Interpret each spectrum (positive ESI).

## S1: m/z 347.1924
* 130.050 -> 100 <C5H8NO3+>;
* 173.129 -> 93 <C8H17N2O2+>;
* 147.077 -> 45 <C5H11N2O3+>;
* 86.097 -> 38 <C5H12N+>;
* 84.046 -> 24 <C4H6NO+>;
* 110.072 -> 20 <C5H8N3+>;
* 70.066 -> 14 <C4H8N+>;
* 304.151 -> 13 <C12H22N3O6+>;
* 136.077 -> 11 <C8H10NO+>;
* 174.130 -> 9;
* 128.107 -> 9 <C7H14NO+>;
* 129.104 -> 9 <C6H13N2O+>;
* 127.087 -> 8 <C6H11N2O+>;
* 101.073 -> 7;
* 226.119 -> 6 <C10H16N3O3+>;
* 312.117 -> 6;
* 148.081 -> 5;
* 260.161 -> 5 <C11H22N3O4+>;
* 195.112 -> 5;
* 112.085 -> 5;
* 87.055 -> 5 <C3H7N2O+>;
* 84.080 -> 4;
* 175.117 -> 4;
* 131.054 -> 4;
* 208.110 -> 4;
* 115.087 -> 4;
* 98.060 -> 4;
* 179.094 -> 3
ID: C14H27N4O6+; most likely C14H26N4O6 as [M+H]+. No structure assigned. tR 37 s.

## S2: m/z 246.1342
* 142.086 -> 100 <C7H12NO2+>;
* 246.134 -> 80 <C11H20NO5+ (precursor)>;
* 84.082 -> 75 <C5H10N+>;
* 210.113 -> 46 <C11H16NO3+>;
* 112.077 -> 46 <C6H10NO+>;
* 101.060 -> 38 <C5H9O2+>;
* 100.075 -> 38;
* 126.091 -> 35 <C7H12NO+>;
* 113.035 -> 34;
* 228.123 -> 32 <C11H18NO4+>;
* 98.061 -> 29 <C5H8NO+>;
* 195.112 -> 29;
* 70.066 -> 28 <C4H8N+>;
* 168.103 -> 28 <C9H14NO2+>;
* 124.076 -> 27 <C7H10NO+>;
* 154.087 -> 25 <C8H12NO2+>;
* 186.114 -> 22 <C9H16NO3+>;
* 150.092 -> 22 <C9H12NO+>;
* 188.093 -> 21 <C8H14NO4+>;
* 136.076 -> 20 <C8H10NO+>;
* 130.086 -> 20;
* 192.102 -> 20 <C11H14NO2+>;
* 170.082 -> 19 <C8H12NO3+>;
* 111.044 -> 19 <C6H7O2+>;
* 110.066 -> 19;
* 114.092 -> 18 <C6H12NO+>;
* 128.070 -> 16;
* 164.107 -> 14 <C10H14NO+>
ID: Composition C11H20NO5+; not identified further. tR 24 s.

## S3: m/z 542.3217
* 183.151 -> 100 <C10H19N2O+>;
* 211.145 -> 62 <C11H19N2O2+>;
* 328.226 -> 61 <C16H30N3O4+>;
* 187.109 -> 35 <C8H15N2O3+>;
* 231.173 -> 27 <C11H23N2O3+>;
* 184.155 -> 13;
* 329.226 -> 12 <C20H29N2O2+>;
* 212.149 -> 10;
* 70.066 -> 10 <C4H8N+>;
* 312.159 -> 9;
* 215.104 -> 8 <C9H15N2O4+>;
* 142.088 -> 6 <C7H12NO2+>;
* 86.098 -> 6 <C5H12N+>;
* 229.156 -> 5 <C11H21N2O3+>;
* 110.072 -> 5 <C5H8N3+>;
* 188.111 -> 4;
* 129.104 -> 3;
* 136.077 -> 3;
* 313.159 -> 3;
* 72.082 -> 3;
* 120.081 -> 3;
* 127.088 -> 2;
* 232.177 -> 2;
* 197.129 -> 2
ID: C25H44N5O8+; most likely C25H43N5O8 as [M+H]+. No structure assigned. Class: Polypeptides. tR 214 s.
Ranked candidates for C25H43N5O8 [M+H]+: 0.14 CC(C)CC(NC(=O)C1CCCN1C(=O)C(NC(=O)C(N)CC(=O)O)C(C)C)C(=O)NC(C(=O)O)C(C)C (in silico); 0.06 CCC(C)C(NC(=O)C1CCCN1C(=O)C(NC(=O)C(N)CC(=O)O)C(C)C)C(=O)NC(C(=O)O)C(C)C (in silico); 0.80 other

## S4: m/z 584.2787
* 584.278 -> 100 <C27H35FN9O5+ (precursor)>;
* 203.103 -> 26;
* 382.184 -> 14;
* 365.156 -> 7;
* 497.245 -> 6;
* 354.189 -> 6;
* 127.087 -> 5 <C6H11N2O+>;
* 155.082 -> 5;
* 197.105 -> 5;
* 172.109 -> 4 <C7H14N3O2+>;
* 70.066 -> 4 <C4H8N+>;
* 112.087 -> 4 <C5H10N3+>;
* 525.230 -> 3 <C26H30FN6O5+>;
* 115.086 -> 3;
* 366.158 -> 3;
* 566.267 -> 3 <C27H33FN9O4+>;
* 383.185 -> 3;
* 204.104 -> 3;
* 185.091 -> 3;
* 254.126 -> 2;
* 126.057 -> 2 <C3H9FNO3+>;
* 522.275 -> 2 <C26H33FN9O2+>;
* 198.086 -> 2;
* 340.161 -> 2;
* 226.119 -> 2;
* 342.178 -> 2 <C14H24N5O5+>;
* 498.245 -> 2;
* 252.135 -> 2
ID: Formula only (level 4): C27H34FN9O5, [M+H]+. tR 44 s.

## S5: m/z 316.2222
* 86.097 -> 100 <C5H12N+>;
* 173.128 -> 26;
* 199.179 -> 25;
* 110.071 -> 21 <C5H8N3+>;
* 120.080 -> 13;
* 136.077 -> 12 <C8H10NO+>;
* 116.071 -> 12 <C5H10NO2+>;
* 203.140 -> 8 <C9H19N2O3+>;
* 200.184 -> 8;
* 84.082 -> 7 <C5H10N+>;
* 129.101 -> 7;
* 70.065 -> 7 <C4H8N+>;
* 72.081 -> 6 <C4H10N+>;
* 173.098 -> 5 <C12H13O+>;
* 155.080 -> 4;
* 87.101 -> 4;
* 128.107 -> 4 <C7H14NO+>;
* 174.131 -> 4;
* 119.048 -> 4;
* 95.051 -> 4
ID: C15H30N3O4+; most likely C15H29N3O4 as [M+H]+. No structure assigned. tR 166 s.

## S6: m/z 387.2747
* 205.132 -> 100 <C10H18N2NaO+>;
* 178.121 -> 22 <C9H17NNaO+>;
* 206.135 -> 11;
* 179.124 -> 3
ID: Composition C20H36N4NaO2+; not identified further. tR 231 s.

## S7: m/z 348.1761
* 126.055 -> 100 <C6H8NO2+>;
* 171.076 -> 88;
* 219.134 -> 60;
* 132.103 -> 55 <C6H14NO2+>;
* 84.044 -> 36 <C4H6NO+>;
* 102.055 -> 34 <C4H8NO2+>;
* 189.087 -> 33;
* 86.098 -> 29 <C5H12N+>;
* 173.127 -> 28;
* 199.071 -> 21;
* 154.051 -> 20 <C7H8NO3+>;
* 110.071 -> 17;
* 137.072 -> 14 <C7H9N2O+>;
* 153.065 -> 12;
* 144.066 -> 11 <C6H10NO3+>;
* 181.059 -> 10;
* 155.115 -> 10;
* 98.060 -> 8 <C5H8NO+>;
* 133.106 -> 8;
* 127.058 -> 7;
* 201.123 -> 7;
* 183.114 -> 7 <C9H15N2O2+>;
* 108.044 -> 6 <C6H6NO+>;
* 220.134 -> 6 <C13H18NO2+>;
* 254.156 -> 5;
* 217.086 -> 5;
* 134.071 -> 5 <C7H8N3+>;
* 155.081 -> 5
ID: C14H26N3O7+; most likely C14H25N3O7 as [M+H]+. No structure assigned. Class: Polypeptides. tR 109 s.
Ranked candidates for C14H25N3O7 [M+H]+: 0.10 Glu-Ser-Leu, CC(C)CC(NC(=O)C(CO)NC(=O)C(N)CCC(=O)O)C(=O)O; 0.04 Glu-Ser-Ile, CCC(C)C(NC(=O)C(CO)NC(=O)C(N)CCC(=O)O)C(=O)O; 0.86 other

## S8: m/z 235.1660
* 118.087 -> 100 <C5H12NO2+>;
* 200.129 -> 63 <C10H18NO3+>;
* 182.118 -> 59 <C10H16NO2+>;
* 72.081 -> 57 <C4H10N+>;
* 101.061 -> 54 <C5H9O2+>;
* 142.088 -> 26;
* 84.082 -> 25 <C5H10N+>;
* 114.091 -> 21;
* 110.061 -> 21 <C6H8NO+>;
* 116.072 -> 13 <C5H10NO2+>;
* 126.091 -> 12;
* 201.134 -> 11;
* 70.066 -> 10 <C4H8N+>;
* 112.076 -> 10 <C6H10NO+>;
* 125.071 -> 9 <C6H9N2O+>;
* 164.110 -> 9;
* 144.100 -> 8;
* 96.071 -> 7;
* 100.078 -> 6;
* 123.054 -> 6;
* 199.146 -> 5 <C10H19N2O2+>;
* 147.080 -> 5;
* 119.087 -> 5;
* 146.081 -> 5 <C6H12NO3+>;
* 140.107 -> 4;
* 124.075 -> 4;
* 97.089 -> 4;
* 218.139 -> 4 <C10H20NO4+>
ID: Composition C10H23N2O4+; not identified further. tR 16 s.

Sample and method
Sample origin: Homo sapiens
Mass spectrometer: maXis
Preparation in this study: Saliva extracted with standard methanol extraction; C18 reversed-phase UHPLC, Bruker maXis Impact, positive mode LC-MS/MS, 12 min gradient.
Sample metadata: extract: methanol; material: saliva; time: time point 6
Project: SEED - Saliva Metabolomics
Keywords: SEED, Saliva
